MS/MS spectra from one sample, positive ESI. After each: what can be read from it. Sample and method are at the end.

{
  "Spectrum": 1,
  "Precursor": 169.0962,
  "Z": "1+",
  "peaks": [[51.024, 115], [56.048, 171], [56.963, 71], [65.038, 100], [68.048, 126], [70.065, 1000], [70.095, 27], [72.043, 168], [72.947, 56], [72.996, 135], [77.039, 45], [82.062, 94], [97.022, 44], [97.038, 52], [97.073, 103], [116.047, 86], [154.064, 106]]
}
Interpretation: Ion C8H13N2O2+, likely [M+H]+ of C8H12N2O2; structure open. RT 39 s.
Candidates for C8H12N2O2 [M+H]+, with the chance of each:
  N-prop-2-enoylpyrrolidine-2-carboxamide, C=CC(=O)NC(=O)C1CCCN1 0.18
  something else 0.82
Annotated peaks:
  51.024: C4H3+
  56.048: C3H6N+
  65.038: C5H5+
  68.048: C4H6N+
  70.065: C4H8N+
  72.043: C3H6NO+
  77.039: C6H5+
  97.038: C4H5N2O+

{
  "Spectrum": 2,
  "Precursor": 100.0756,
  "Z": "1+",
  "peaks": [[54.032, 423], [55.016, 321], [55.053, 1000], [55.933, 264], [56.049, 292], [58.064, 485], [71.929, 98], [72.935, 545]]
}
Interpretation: The ion is C5H10NO+. Possibly formed in the source. RT 42 s.
Annotated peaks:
  54.032: C3H4N+
  55.053: C4H7+
  56.049: C3H6N+
  58.064: C3H8N+

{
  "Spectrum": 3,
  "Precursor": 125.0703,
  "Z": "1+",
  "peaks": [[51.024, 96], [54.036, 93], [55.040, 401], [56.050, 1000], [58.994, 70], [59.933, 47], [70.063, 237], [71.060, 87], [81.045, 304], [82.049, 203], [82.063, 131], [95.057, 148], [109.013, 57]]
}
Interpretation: Ion C6H9N2O+, likely [M+H]+ of C6H8N2O; structure open. RT 42 s.
Annotated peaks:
  51.024: C4H3+
  56.050: C3H6N+
  70.063: C4H8N+
  71.060: C3H7N2+
  81.045: C4H5N2+

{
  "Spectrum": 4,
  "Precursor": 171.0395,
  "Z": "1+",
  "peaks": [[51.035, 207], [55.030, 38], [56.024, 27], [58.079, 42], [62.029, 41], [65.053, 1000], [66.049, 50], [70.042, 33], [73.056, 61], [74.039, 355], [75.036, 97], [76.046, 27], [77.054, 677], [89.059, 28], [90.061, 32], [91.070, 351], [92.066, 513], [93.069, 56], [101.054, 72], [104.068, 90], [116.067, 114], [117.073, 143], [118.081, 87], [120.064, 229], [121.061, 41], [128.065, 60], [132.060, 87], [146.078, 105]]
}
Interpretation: Unknown. RT 51 s.

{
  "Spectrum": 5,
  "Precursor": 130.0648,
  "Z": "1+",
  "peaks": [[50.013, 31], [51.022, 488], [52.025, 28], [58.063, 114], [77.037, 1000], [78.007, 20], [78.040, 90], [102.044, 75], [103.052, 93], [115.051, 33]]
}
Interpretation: The ion is C9H8N+. RT 74 s.
Annotated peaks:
  51.022: C4H3+
  77.037: C6H5+

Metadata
Sample origin: Antarctic bacteria
MS platform: Agilent QTOF
Sample: medium: M1; treatment: sodium nitroprusside (SNP)
Study: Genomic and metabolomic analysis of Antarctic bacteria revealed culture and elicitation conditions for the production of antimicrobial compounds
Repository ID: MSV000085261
